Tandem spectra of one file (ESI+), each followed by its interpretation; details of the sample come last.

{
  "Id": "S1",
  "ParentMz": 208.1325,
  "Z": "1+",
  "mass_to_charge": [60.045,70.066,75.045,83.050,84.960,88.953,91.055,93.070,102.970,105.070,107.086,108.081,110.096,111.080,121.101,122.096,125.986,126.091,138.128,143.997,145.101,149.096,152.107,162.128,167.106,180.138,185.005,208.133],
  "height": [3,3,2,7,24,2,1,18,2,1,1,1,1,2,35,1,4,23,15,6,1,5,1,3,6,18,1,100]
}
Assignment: The ion is C12H18NO2+. Estimated probability 0.95. RT = 108 s.
Assigned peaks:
m/z 208.133 precursor
m/z 180.138 C11H18NO+
m/z 167.106 C10H15O2+
m/z 162.128 C11H16N+
m/z 149.096 C10H13O+
m/z 138.128 C9H16N+
m/z 126.091 C7H12NO+
m/z 121.101 C9H13+
m/z 111.080 C7H11O+
m/z 110.096 C7H12N+
m/z 108.081 C7H10N+
m/z 93.070 C7H9+
m/z 83.050 C5H7O+
m/z 75.045 C3H7O2+
m/z 70.066 C4H8N+
m/z 60.045 C2H6NO+

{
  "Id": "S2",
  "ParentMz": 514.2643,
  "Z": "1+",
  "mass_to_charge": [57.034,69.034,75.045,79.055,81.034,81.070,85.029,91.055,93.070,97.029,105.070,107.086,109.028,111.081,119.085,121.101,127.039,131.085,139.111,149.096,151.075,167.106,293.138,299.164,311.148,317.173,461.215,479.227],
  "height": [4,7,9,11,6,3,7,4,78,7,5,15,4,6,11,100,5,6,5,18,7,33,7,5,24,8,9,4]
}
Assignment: Ion C25H40NO10+, likely [M+NH4]+ of C25H36O10; structure open. Estimated probability 0.98. RT = 125 s.
Assigned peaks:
m/z 311.148 C16H23O6+
m/z 293.138 C16H21O5+
m/z 167.106 C10H15O2+
m/z 151.075 C9H11O2+
m/z 149.096 C10H13O+
m/z 139.111 C9H15O+
m/z 131.085 C10H11+
m/z 127.039 C6H7O3+
m/z 121.101 C9H13+
m/z 119.085 C9H11+
m/z 111.081 C7H11O+
m/z 107.086 C8H11+
m/z 105.070 C8H9+
m/z 97.029 C5H5O2+
m/z 93.070 C7H9+
m/z 91.055 C7H7+
m/z 85.029 C4H5O2+
m/z 81.034 C5H5O+
m/z 79.055 C6H7+
m/z 75.045 C3H7O2+
m/z 69.034 C4H5O+

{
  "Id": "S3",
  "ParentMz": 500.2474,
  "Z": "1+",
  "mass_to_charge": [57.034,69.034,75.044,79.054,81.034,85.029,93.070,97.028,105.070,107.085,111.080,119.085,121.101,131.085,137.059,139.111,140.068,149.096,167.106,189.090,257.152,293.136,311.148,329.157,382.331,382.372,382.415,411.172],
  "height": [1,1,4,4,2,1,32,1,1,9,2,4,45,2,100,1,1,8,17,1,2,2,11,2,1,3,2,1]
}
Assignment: Ion C24H38NO10+, likely [M+NH4]+ of C24H34O10; structure open. Estimated probability 0.99. RT = 120 s.
Assigned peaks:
m/z 311.148 C16H23O6+
m/z 167.106 C10H15O2+
m/z 149.096 C10H13O+
m/z 137.059 C8H9O2+
m/z 121.101 C9H13+
m/z 119.085 C9H11+
m/z 107.085 C8H11+
m/z 93.070 C7H9+

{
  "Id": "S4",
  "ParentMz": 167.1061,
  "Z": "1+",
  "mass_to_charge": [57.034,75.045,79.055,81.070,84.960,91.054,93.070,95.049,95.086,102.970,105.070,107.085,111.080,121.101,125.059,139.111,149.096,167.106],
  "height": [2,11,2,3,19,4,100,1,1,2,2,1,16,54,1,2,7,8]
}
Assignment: The ion is C10H15O2+. Estimated probability 1.00. RT = 108 s.
Assigned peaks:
m/z 167.106 precursor
m/z 149.096 C10H13O+
m/z 121.101 C9H13+
m/z 111.080 C7H11O+
m/z 93.070 C7H9+
m/z 91.054 C7H7+
m/z 75.045 C3H7O2+

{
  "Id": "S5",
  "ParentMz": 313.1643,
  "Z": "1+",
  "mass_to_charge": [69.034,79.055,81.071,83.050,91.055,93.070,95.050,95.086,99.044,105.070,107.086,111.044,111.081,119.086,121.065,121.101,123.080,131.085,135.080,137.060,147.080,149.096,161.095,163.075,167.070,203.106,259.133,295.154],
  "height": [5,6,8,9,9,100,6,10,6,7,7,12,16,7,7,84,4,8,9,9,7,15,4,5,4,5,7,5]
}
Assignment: The ion is C16H25O6+. Estimated probability 0.99. RT = 144 s.
Assigned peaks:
m/z 295.154 C16H23O5+
m/z 259.133 C16H19O3+
m/z 203.106 C13H15O2+
m/z 163.075 C10H11O2+
m/z 161.095 C11H13O+
m/z 149.096 C10H13O+
m/z 147.080 C10H11O+
m/z 137.060 C8H9O2+
m/z 135.080 C9H11O+
m/z 131.085 C10H11+
m/z 123.080 C8H11O+
m/z 121.101 C9H13+
m/z 121.065 C8H9O+
m/z 119.086 C9H11+
m/z 111.081 C7H11O+
m/z 111.044 C6H7O2+
m/z 107.086 C8H11+
m/z 105.070 C8H9+
m/z 99.044 C5H7O2+
m/z 95.086 C7H11+
m/z 95.050 C6H7O+
m/z 93.070 C7H9+
m/z 91.055 C7H7+
m/z 83.050 C5H7O+
m/z 81.071 C6H9+
m/z 79.055 C6H7+
m/z 69.034 C4H5O+

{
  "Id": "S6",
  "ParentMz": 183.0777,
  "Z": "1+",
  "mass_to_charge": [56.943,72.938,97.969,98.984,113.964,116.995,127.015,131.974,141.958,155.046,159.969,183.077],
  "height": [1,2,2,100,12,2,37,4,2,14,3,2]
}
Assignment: [M+H]+ of C6H15O4P: Triethyl phosphate, CCOP(=O)(OCC)OCC. Class: Organic phosphoric acids and derivatives. Estimated probability 0.97. RT = 111 s.
Assigned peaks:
m/z 183.077 precursor
m/z 155.046 C4H12O4P+
m/z 127.015 C2H8O4P+
m/z 98.984 H4O4P+
Possible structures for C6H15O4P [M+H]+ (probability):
Triethyl phosphate, CCOP(=O)(OCC)OCC, p=0.97
other, p=0.03

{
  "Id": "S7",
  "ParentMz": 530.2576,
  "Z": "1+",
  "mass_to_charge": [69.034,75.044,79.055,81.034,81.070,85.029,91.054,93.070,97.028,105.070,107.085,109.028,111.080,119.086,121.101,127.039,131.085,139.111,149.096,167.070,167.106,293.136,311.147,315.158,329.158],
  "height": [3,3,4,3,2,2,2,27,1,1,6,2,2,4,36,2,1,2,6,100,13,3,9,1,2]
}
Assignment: Ion C25H40NO11+, likely [M+NH4]+ of C25H36O11; structure open. Estimated probability 1.00. RT = 115 s.
Assigned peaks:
m/z 167.070 C9H11O3+
m/z 149.096 C10H13O+
m/z 121.101 C9H13+
m/z 107.085 C8H11+
m/z 93.070 C7H9+

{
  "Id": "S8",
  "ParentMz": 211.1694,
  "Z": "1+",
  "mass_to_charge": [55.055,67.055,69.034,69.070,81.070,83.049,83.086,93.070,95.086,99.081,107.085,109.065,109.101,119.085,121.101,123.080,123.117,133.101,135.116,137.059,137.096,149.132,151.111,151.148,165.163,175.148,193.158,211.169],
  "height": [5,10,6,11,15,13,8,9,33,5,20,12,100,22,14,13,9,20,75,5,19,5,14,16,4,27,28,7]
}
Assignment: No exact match. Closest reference: 12-Hydroxy lauric acid, O=C(O)CCCCCCCCCCCO ([M+H-H2O]+ 199.1693), shifted by +12.0000 (+C). 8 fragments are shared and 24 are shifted. Ion formula C13H23O2+. The link is tentative. RT = 108 s.
Assigned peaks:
m/z 211.169 precursor
m/z 193.158 C13H21O+
m/z 175.148 C13H19+
m/z 151.148 C11H19+
m/z 151.111 C10H15O+
m/z 137.096 C9H13O+
m/z 135.116 C10H15+
m/z 133.101 C10H13+
m/z 123.117 C9H15+
m/z 123.080 C8H11O+
m/z 121.101 C9H13+
m/z 109.101 C8H13+
m/z 109.065 C7H9O+
m/z 107.085 C8H11+
m/z 99.081 C6H11O+
m/z 95.086 C7H11+
m/z 93.070 C7H9+
m/z 83.086 C6H11+
m/z 83.049 C5H7O+
m/z 81.070 C6H9+
m/z 69.070 C5H9+
m/z 69.034 C4H5O+
m/z 67.055 C5H7+
m/z 55.055 C4H7+

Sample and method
Organism or sample type: Ichnocarpus frutescens
Acquired on: Q Exactive
Extract: ethyl acetate (100%)
Material: leaves
Method: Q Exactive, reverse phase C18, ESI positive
Project: sdiv ecometabolomics toydataset
